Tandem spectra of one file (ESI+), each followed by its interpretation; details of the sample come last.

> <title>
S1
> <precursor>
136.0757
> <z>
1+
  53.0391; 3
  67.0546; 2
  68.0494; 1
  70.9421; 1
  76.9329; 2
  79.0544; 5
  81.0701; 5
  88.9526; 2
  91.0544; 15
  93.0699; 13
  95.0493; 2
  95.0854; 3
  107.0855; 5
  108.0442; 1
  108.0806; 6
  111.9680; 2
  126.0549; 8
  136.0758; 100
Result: Composition C8H10NO+; not identified further. (p = 1.00). It comes off at 169 s.
Peak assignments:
136.0758: precursor
108.0806: C7H10N+ (CO lost)
108.0442: C6H6NO+ (C2H4 lost)
95.0493: C6H7O+ (C2H3N lost)
93.0699: C7H9+ (HNCO lost)
91.0544: C7H7+ (CH3NO lost)
81.0701: C6H9+ (C2HNO lost)
79.0544: C6H7+ (C2H3NO lost)
68.0494: C4H6N+ (C4H4O lost)
67.0546: C5H7+ (C3H3NO lost)
53.0391: C4H5+ (C4H5NO lost)

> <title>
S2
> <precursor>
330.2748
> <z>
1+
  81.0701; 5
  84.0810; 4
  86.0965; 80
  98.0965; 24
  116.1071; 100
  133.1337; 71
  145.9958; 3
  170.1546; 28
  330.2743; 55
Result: Ion C17H36N3O3+, likely [M+H]+ of C17H35N3O3; structure open. Class: Carboxylic acids and derivatives. (p = 0.98). It comes off at 169 s.
Peak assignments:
330.2743: precursor
170.1546: C10H20NO+ (C7H16N2O2 lost)
133.1337: C6H17N2O+ (C11H19NO2 lost)
116.1071: C6H14NO+
98.0965: C6H12N+
86.0965: C5H12N+
84.0810: C5H10N+
81.0701: C6H9+

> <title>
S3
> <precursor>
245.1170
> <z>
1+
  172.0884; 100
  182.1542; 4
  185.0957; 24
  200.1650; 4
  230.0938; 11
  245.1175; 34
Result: Composition C15H17O3+; not identified further. (p = 0.99). It comes off at 170 s.
Peak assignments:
245.1175: precursor
230.0938: C14H14O3+•
185.0957: C13H13O+ (C2H4O2 lost)
172.0884: C12H12O+•

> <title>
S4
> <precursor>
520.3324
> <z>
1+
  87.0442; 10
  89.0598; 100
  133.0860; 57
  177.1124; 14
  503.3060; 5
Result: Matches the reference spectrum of undecaethylene glycol. Formula C22H46O12, ion [M+NH4]+, structure OCCOCCOCCOCCOCCOCCOCCOCCOCCOCCOCCO. Class: Organooxygen compounds. It comes off at 171 s.
Peak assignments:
503.3060: C22H47O12+ (NH3 lost)
177.1124: C8H17O4+ from *CCOCCOCCOCCO
133.0860: C6H13O3+ from *CCOCCOCCO
89.0598: C4H9O2+ from *CCOCCO
87.0442: C4H7O2+

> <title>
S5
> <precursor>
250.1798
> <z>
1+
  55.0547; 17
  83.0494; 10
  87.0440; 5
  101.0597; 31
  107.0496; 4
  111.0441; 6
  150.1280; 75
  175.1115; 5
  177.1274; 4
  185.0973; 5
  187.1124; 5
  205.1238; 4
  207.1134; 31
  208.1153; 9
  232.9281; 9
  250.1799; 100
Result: Composition C15H24NO2+; not identified further. (p = 1.00). It comes off at 172 s.
Peak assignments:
250.1799: precursor
187.1124: C13H15O+ (C2H9NO lost)
177.1274: C12H17O+ (C3H7NO lost)
175.1115: C12H15O+ (C3H9NO lost)
150.1280: C10H16N+ (C5H8O2 lost)
111.0441: C6H7O2+ (C9H17N lost)
107.0496: C7H7O+ (C8H17NO lost)
101.0597: C5H9O2+ (C10H15N lost)
87.0440: C4H7O2+ (C11H17N lost)
83.0494: C5H7O+ (C10H17NO lost)
55.0547: C4H7+ (C11H17NO2 lost)

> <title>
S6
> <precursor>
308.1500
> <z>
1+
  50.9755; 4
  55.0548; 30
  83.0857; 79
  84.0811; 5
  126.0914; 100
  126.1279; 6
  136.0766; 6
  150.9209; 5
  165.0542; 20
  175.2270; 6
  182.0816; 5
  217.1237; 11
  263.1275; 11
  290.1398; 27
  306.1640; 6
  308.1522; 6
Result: Composition C16H22NO5+; not identified further. (p = 0.94). It comes off at 174 s.
Peak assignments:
308.1522: precursor
290.1398: C16H20NO4+ (H2O lost)
263.1275: C15H19O4+ (CH3NO lost)
217.1237: C14H17O2+ (C2H5NO3 lost)
182.0816: C9H12NO3+ (C7H10O2 lost)
165.0542: C9H9O3+ (C7H13NO2 lost)
136.0766: C8H10NO+ (C8H12O4 lost)
126.1279: C8H16N+ (C8H6O5 lost)
126.0914: C7H12NO+ (C9H10O4 lost)
84.0811: C5H10N+
83.0857: C6H11+
55.0548: C4H7+

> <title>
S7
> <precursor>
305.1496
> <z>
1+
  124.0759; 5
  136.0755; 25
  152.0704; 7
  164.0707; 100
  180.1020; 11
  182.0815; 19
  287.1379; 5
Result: Composition C16H21N2O4+; not identified further. Class: Pyridines and derivatives. (p = 1.00). It comes off at 175 s.
Peak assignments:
287.1379: C16H19N2O3+ (H2O lost)
182.0815: C9H12NO3+ (C7H9NO lost)
180.1020: C10H14NO2+ (C6H7NO2 lost)
164.0707: C9H10NO2+ (C7H11NO2 lost)
152.0704: C8H10NO2+ (C8H11NO2 lost)
136.0755: C8H10NO+ (C8H11NO3 lost)
124.0759: C7H10NO+ (C9H11NO3 lost)

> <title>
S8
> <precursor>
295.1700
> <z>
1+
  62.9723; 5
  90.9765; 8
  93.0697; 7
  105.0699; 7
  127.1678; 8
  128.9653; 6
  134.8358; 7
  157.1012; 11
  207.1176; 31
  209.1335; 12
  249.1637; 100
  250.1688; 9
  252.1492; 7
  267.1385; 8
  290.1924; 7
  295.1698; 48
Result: Composition C20H23O2+; not identified further. (p = 1.00). It comes off at 177 s.
Peak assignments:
295.1698: precursor
267.1385: C18H19O2+ (C2H4 lost)
249.1637: C19H21+ (CH2O2 lost)
209.1335: C16H17+ (C4H6O2 lost)
207.1176: C16H15+ (C4H8O2 lost)
157.1012: C12H13+ (C8H10O2 lost)
105.0699: C8H9+ (C12H14O2 lost)
93.0697: C7H9+

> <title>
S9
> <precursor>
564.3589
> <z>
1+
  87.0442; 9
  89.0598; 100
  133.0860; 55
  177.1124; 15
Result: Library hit: dodecaethylene glycol; C24H50O13; [M+NH4]+; OCCOCCOCCOCCOCCOCCOCCOCCOCCOCCOCCOCCO. Class: Organic oxygen compounds > Organooxygen compounds. It comes off at 177 s.
Peak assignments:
177.1124: C8H17O4+ from *CCOCCOCCOCCO
133.0860: C6H13O3+ from *CCOCCOCCO
89.0598: C4H9O2+ from *CCOCCO
87.0442: C4H7O2+

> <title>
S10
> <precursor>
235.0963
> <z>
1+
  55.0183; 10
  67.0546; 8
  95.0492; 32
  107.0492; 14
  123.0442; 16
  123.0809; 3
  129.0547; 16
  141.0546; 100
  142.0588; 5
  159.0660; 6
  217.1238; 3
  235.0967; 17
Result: Composition C13H15O4+; not identified further. (p = 1.00). It comes off at 179 s.
Peak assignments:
235.0967: precursor
159.0660: C7H11O4+ (C6H4 lost)
141.0546: C7H9O3+ (C6H6O lost)
129.0547: C6H9O3+ (C7H6O lost)
123.0442: C7H7O2+ (C6H8O2 lost)
107.0492: C7H7O+ (C6H8O3 lost)
95.0492: C6H7O+ (C7H8O3 lost)
67.0546: C5H7+ (C8H8O4 lost)
55.0183: C3H3O+ (C10H12O3 lost)

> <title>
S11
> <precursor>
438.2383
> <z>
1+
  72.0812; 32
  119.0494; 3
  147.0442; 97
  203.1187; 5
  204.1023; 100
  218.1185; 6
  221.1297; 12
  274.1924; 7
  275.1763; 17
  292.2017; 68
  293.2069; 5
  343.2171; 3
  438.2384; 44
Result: Formula C25H31N3O4, ion [M+H]+. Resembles Dicoumaroyl Spermidine (O=C(C=Cc1ccc(O)cc1)NCCCCNCCCNC(=O)C=Cc1ccc(O)cc1) but not peak for peak; possibly an isomer. Class: Benzenoids / Benzene and substituted derivatives. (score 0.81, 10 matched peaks). It comes off at 181 s.
Peak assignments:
438.2384: precursor
292.2017: C16H26N3O2+ (C9H6O2 lost)
275.1763: C16H23N2O2+ (C9H9NO2 lost)
274.1924: C16H24N3O+ (C9H8O3 lost)
221.1297: C12H17N2O2+
204.1023: C12H14NO2+
203.1187: C12H15N2O+
147.0442: C9H7O2+
119.0494: C8H7O+
72.0812: C4H10N+

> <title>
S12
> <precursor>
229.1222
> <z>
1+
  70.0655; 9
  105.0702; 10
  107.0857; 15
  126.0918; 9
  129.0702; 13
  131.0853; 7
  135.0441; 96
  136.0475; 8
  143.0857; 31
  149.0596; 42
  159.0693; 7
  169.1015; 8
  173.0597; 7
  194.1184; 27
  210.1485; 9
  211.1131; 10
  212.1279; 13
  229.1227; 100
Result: Composition C15H17O2+; not identified further. (p = 0.97). It comes off at 181 s.
Peak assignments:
229.1227: precursor
211.1131: C15H15O+ (H2O lost)
173.0597: C11H9O2+ (C4H8 lost)
169.1015: C13H13+ (C2H4O2 lost)
149.0596: C9H9O2+ (C6H8 lost)
143.0857: C11H11+ (C4H6O2 lost)
135.0441: C8H7O2+ (C7H10 lost)
131.0853: C10H11+ (C5H6O2 lost)
129.0702: C10H9+ (C5H8O2 lost)
107.0857: C8H11+ (C7H6O2 lost)
105.0702: C8H9+ (C7H8O2 lost)

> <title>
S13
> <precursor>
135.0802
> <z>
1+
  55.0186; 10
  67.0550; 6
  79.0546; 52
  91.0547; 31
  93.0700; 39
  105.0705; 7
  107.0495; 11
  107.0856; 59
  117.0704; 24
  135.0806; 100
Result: Composition C9H11O+; not identified further. (p = 1.00). It comes off at 182 s.
Peak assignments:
135.0806: precursor
117.0704: C9H9+ (H2O lost)
107.0856: C8H11+ (CO lost)
107.0495: C7H7O+ (C2H4 lost)
105.0705: C8H9+ (CH2O lost)
93.0700: C7H9+ (C2H2O lost)
91.0547: C7H7+ (C2H4O lost)
79.0546: C6H7+ (C3H4O lost)
67.0550: C5H7+ (C4H4O lost)
55.0186: C3H3O+ (C6H8 lost)

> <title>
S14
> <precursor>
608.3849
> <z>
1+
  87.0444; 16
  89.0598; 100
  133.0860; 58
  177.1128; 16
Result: C26H54O14, seen as [M+NH4]+; assigned to HO-PEG13-OH, OCCOCCOCCOCCOCCOCCOCCOCCOCCOCCOCCOCCOCCO. Class: Organooxygen compounds. (p = 0.97). It comes off at 182 s.
Chance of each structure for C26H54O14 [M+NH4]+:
HO-PEG13-OH, OCCOCCOCCOCCOCCOCCOCCOCCOCCOCCOCCOCCOCCO, p=0.97
something else, p=0.03
Peak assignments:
177.1128: C8H17O4+ from *CCOCCOCCOCCO
133.0860: C6H13O3+ from *CCOCCOCCO
89.0598: C4H9O2+ from *CCOCCO
87.0444: C4H7O2+

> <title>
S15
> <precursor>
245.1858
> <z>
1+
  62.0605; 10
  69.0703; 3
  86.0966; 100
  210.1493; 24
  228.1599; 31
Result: Ion C12H25N2O3+, likely [M+H]+ of C12H24N2O3; structure open. Class: Carboxylic acids and derivatives. (p = 0.93). It comes off at 182 s.
Chance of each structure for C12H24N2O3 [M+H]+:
Leucylleucine, CC(C)CC(N)C(=O)NC(CC(C)C)C(=O)O, p=0.28
H-Leu-Ile-OH, CCC(C)C(NC(=O)C(N)CC(C)C)C(=O)O, p=0.04
something else, p=0.68
Peak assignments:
228.1599: C12H22NO3+ (NH3 lost)
210.1493: C12H20NO2+ (H2O + NH3 lost)
86.0966: C5H12N+ (C7H13NO3 lost)
62.0605: C2H8NO+ (C10H17NO2 lost)

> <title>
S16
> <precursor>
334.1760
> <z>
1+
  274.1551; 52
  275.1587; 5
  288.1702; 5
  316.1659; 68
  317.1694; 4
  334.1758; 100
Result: Ion C17H24N3O4+, likely [M+H]+ of C17H23N3O4; structure open. (p = 0.90). It comes off at 183 s.
Peak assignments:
334.1758: precursor
316.1659: C17H22N3O3+ (H2O lost)
288.1702: C16H22N3O2+ (CH2O2 lost)
274.1551: C15H20N3O2+ (C2H4O2 lost)

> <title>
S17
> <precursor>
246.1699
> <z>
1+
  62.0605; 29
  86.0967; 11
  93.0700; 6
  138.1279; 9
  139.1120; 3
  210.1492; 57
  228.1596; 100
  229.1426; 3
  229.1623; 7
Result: Composition C12H24NO4+; not identified further. (p = 1.00). It comes off at 184 s.
Peak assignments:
228.1596: C12H22NO3+ (H2O lost)
210.1492: C12H20NO2+ (2 H2O lost)
138.1279: C9H16N+ (C3H8O4 lost)
93.0700: C7H9+ (C5H15NO4 lost)
86.0967: C5H12N+ (C7H12O4 lost)
62.0605: C2H8NO+ (C10H16O3 lost)

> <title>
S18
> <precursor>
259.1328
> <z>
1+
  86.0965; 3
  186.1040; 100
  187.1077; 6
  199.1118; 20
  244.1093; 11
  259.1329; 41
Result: Composition C16H19O3+; not identified further. (p = 0.99). It comes off at 184 s.
Peak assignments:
259.1329: precursor
244.1093: C15H16O3+•
199.1118: C14H15O+ (C2H4O2 lost)
186.1040: C13H14O+•

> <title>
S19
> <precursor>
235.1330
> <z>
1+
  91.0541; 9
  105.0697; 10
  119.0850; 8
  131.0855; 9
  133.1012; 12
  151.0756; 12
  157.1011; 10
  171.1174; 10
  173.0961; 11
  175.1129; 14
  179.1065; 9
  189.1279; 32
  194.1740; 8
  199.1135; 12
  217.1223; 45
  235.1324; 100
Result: Composition C14H19O3+; not identified further. (p = 0.99). It comes off at 185 s.
Chance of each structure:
Pterosin G, Cc1cc2c(c(C)c1CCO)C(=O)C(CO)C2 as [M+H]+, p=0.07
O=CC1C2CCC(O2)C1CC=CCCCC(=O)O as [M+H-H2O]+, p=0.04
something else, p=0.89
Peak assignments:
235.1324: precursor
217.1223: C14H17O2+ (H2O lost)
189.1279: C13H17O+ (CH2O2 lost)
179.1065: C11H15O2+ (C3H4O lost)
175.1129: C12H15O+ (C2H4O2 lost)
173.0961: C12H13O+ (C2H6O2 lost)
171.1174: C13H15+ (CH2O2 + H2O lost)
157.1011: C12H13+ (C2H6O3 lost)
151.0756: C9H11O2+ (C5H8O lost)
133.1012: C10H13+ (C4H6O3 lost)
131.0855: C10H11+ (C4H8O3 lost)
119.0850: C9H11+ (C5H8O3 lost)
105.0697: C8H9+ (C6H10O3 lost)
91.0541: C7H7+ (C7H12O3 lost)

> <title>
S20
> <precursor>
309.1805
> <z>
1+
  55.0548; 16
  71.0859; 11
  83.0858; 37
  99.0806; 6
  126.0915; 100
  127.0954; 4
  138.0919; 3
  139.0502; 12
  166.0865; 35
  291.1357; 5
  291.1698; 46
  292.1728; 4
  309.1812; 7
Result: Formula only (level 4): C16H24N2O4, [M+H]+. It comes off at 186 s.
Peak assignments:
309.1812: precursor
291.1698: C16H23N2O3+ (H2O lost)
166.0865: C9H12NO2+ (C7H13NO2 lost)
139.0502: C6H7N2O2+ (C10H18O2 lost)
126.0915: C7H12NO+ (C9H13NO3 lost)
99.0806: C6H11O+
83.0858: C6H11+
71.0859: C5H11+
55.0548: C4H7+

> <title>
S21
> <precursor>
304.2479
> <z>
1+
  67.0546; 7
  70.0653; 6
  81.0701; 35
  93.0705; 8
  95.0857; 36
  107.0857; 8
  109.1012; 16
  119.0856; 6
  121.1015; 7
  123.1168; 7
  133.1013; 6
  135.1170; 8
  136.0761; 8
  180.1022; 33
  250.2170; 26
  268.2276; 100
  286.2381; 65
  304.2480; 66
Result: Ion C16H34NO4+, likely [M+H]+ of C16H33NO4; structure open. (p = 0.97). It comes off at 186 s.
Peak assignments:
304.2480: precursor
286.2381: C16H32NO3+ (H2O lost)
268.2276: C16H30NO2+ (2 H2O lost)
250.2170: C16H28NO+ (3 H2O lost)
136.0761: C8H10NO+ (C8H24O3 lost)
135.1170: C10H15+ (C6H19NO4 lost)
133.1013: C10H13+ (C6H21NO4 lost)
123.1168: C9H15+ (C7H19NO4 lost)
121.1015: C9H13+ (C7H21NO4 lost)
119.0856: C9H11+ (C7H23NO4 lost)
109.1012: C8H13+ (C8H21NO4 lost)
107.0857: C8H11+ (C8H23NO4 lost)
95.0857: C7H11+
93.0705: C7H9+
81.0701: C6H9+
70.0653: C4H8N+
67.0546: C5H7+

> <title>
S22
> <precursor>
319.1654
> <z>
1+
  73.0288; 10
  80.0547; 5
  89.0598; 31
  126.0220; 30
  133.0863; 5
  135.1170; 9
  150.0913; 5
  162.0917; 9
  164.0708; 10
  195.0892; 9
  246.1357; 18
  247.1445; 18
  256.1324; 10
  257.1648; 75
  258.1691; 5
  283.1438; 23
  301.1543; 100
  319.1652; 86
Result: Tentative composition C17H23N2O4+. (p = 0.59). It comes off at 186 s.
Peak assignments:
319.1652: precursor
301.1543: C17H21N2O3+ (H2O lost)
283.1438: C17H19N2O2+ (2 H2O lost)
257.1648: C16H21N2O+ (CH2O3 lost)
256.1324: C16H18NO2+ (CH5NO2 lost)
247.1445: C14H19N2O2+ (C3H4O2 lost)
246.1357: C14H18N2O2+•
164.0708: C9H10NO2+ (C8H13NO2 lost)
162.0917: C10H12NO+ (C7H11NO3 lost)
150.0913: C9H12NO+ (C8H11NO3 lost)
135.1170: C10H15+ (C7H8N2O4 lost)
73.0288: C3H5O2+

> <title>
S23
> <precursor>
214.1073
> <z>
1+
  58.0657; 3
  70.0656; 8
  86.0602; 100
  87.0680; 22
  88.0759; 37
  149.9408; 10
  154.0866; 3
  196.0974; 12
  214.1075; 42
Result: Composition C10H16NO4+; not identified further. (p = 0.93). It comes off at 186 s.
Peak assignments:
214.1075: precursor
196.0974: C10H14NO3+ (H2O lost)
88.0759: C4H10NO+ (C6H6O3 lost)
86.0602: C4H8NO+ (C6H8O3 lost)
70.0656: C4H8N+ (C6H8O4 lost)

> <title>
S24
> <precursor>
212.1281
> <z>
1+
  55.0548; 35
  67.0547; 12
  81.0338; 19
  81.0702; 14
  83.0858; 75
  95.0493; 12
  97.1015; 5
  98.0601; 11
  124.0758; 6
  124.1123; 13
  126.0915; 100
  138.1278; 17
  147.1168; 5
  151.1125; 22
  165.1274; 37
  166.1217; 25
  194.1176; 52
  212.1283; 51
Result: Composition C11H18NO3+; not identified further. (p = 1.00). It comes off at 187 s.
Peak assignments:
212.1283: precursor
194.1176: C11H16NO2+ (H2O lost)
151.1125: C10H15O+ (CH3NO2 lost)
138.1278: C9H16N+ (C2H2O3 lost)
126.0915: C7H12NO+ (C4H6O2 lost)
124.1123: C8H14N+ (C3H4O3 lost)
124.0758: C7H10NO+ (C4H8O2 lost)
98.0601: C5H8NO+ (C6H10O2 lost)
97.1015: C7H13+ (C4H5NO3 lost)
95.0493: C6H7O+ (C5H11NO2 lost)
83.0858: C6H11+ (C5H7NO3 lost)
81.0702: C6H9+ (C5H9NO3 lost)
81.0338: C5H5O+ (C6H13NO2 lost)
67.0547: C5H7+ (C6H11NO3 lost)
55.0548: C4H7+ (C7H11NO3 lost)

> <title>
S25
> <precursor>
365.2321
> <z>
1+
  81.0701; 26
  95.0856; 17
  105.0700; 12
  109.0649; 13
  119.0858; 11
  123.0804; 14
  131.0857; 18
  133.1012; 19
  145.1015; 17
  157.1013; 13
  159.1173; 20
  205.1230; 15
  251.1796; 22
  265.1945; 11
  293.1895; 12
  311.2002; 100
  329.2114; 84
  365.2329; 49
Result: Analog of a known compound (CC(CCC(=O)O)C1CCC2C3C(=O)C(O)C4CC(O)CCC4(C)C3CCC12C); mass difference -42.0470, -C3H6. Likely C21H32O5, observed as [M+H]+. Treat the relationship as a lead only. It comes off at 189 s.
Peak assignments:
365.2329: precursor
329.2114: C21H29O3+ (2 H2O lost)
311.2002: C21H27O2+ (3 H2O lost)
293.1895: C21H25O+ (H8O4 lost)
265.1945: C20H25+ (CH8O5 lost)
251.1796: C19H23+ (C2H10O5 lost)
159.1173: C12H15+
157.1013: C12H13+
145.1015: C11H13+
133.1012: C10H13+
131.0857: C10H11+
123.0804: C8H11O+
119.0858: C9H11+
105.0700: C8H9+
95.0856: C7H11+
81.0701: C6H9+

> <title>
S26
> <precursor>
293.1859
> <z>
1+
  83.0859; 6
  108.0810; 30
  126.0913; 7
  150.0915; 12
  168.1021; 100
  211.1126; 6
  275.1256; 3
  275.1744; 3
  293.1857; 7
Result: Composition C16H25N2O3+; not identified further. (p = 0.98). It comes off at 190 s.
Peak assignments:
293.1857: precursor
211.1126: C15H15O+ (CH10N2O2 lost)
168.1021: C9H14NO2+ (C7H11NO lost)
150.0915: C9H12NO+ (C7H13NO2 lost)
126.0913: C7H12NO+ (C9H13NO2 lost)
108.0810: C7H10N+ (C9H15NO3 lost)
83.0859: C6H11+

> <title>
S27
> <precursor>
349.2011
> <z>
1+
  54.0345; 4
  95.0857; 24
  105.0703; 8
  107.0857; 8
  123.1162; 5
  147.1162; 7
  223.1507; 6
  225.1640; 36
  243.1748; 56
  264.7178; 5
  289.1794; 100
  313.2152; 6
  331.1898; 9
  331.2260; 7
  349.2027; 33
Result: Ion C20H29O5+, likely [M+H]+ of C20H28O5; structure open. (p = 0.95). It comes off at 193 s.
Chance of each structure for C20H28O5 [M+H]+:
Gibberellin A53, C=C1CC23CC1(O)CCC2C1(C)CCCC(C)(C(=O)O)C1C3C(=O)O, p=0.18
CC(=O)OC1CCC2(C)C(C1)CC1OC3OC(=O)C4(C)CCC2C1C34, p=0.07
something else, p=0.75
Peak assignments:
349.2027: precursor
331.1898: C20H27O4+ (H2O lost)
289.1794: C18H25O3+ (C2H4O2 lost)
243.1748: C17H23O+ (C3H6O4 lost)
225.1640: C17H21+ (C3H8O5 lost)
147.1162: C11H15+
123.1162: C9H15+
107.0857: C8H11+
105.0703: C8H9+
95.0857: C7H11+

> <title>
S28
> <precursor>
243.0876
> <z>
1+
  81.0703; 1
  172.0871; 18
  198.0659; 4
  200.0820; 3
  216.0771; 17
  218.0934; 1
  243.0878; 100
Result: C12H10N4O2, seen as [M+H]+; assigned to lumichrome, Cc1cc2nc3[nH]c(=O)[nH]c(=O)c3nc2cc1C. Class: Pteridines and derivatives. (p = 0.95). It comes off at 194 s.
Chance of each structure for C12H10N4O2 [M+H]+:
lumichrome, Cc1cc2nc3[nH]c(=O)[nH]c(=O)c3nc2cc1C, p=0.95
something else, p=0.05
Peak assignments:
243.0878: precursor
216.0771: C11H10N3O2+ (HCN lost)
200.0820: C11H10N3O+ (HNCO lost)
198.0659: C11H8N3O+ (CH3NO lost)
172.0871: C10H10N3+ (C2HNO2 lost)

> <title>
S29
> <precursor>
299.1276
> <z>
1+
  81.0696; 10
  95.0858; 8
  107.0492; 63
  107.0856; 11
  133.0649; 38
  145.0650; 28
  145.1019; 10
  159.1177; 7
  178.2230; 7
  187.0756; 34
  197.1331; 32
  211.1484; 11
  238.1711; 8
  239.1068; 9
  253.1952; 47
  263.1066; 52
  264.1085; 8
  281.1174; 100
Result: [M+H]+ of C18H18O4. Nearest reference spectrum Enterolactone, O=C1OCC(Cc2cccc(O)c2)C1Cc1cccc(O)c1; the fit is partial, so an isomer is as likely. Class: Lignans, neolignans and related compounds / Furanoid lignans. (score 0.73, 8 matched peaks). It comes off at 197 s.
Peak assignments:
281.1174: C18H17O3+ (H2O lost)
263.1066: C18H15O2+ (2 H2O lost)
239.1068: C16H15O2+ (C2H4O2 lost)
187.0756: C12H11O2+ (C6H8O2 lost)
145.0650: C10H9O+ (C8H10O3 lost)
133.0649: C9H9O+ (C9H10O3 lost)
107.0492: C7H7O+ (C11H12O3 lost)

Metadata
Source: Rattus norvegicus
Mass spectrometer: Q Exactive
Preparation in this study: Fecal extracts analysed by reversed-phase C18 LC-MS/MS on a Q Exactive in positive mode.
Setting: normal light-dark cycle
Treatment: control diet
Material: feces
Dataset: ONR Primary - Rat - fecal
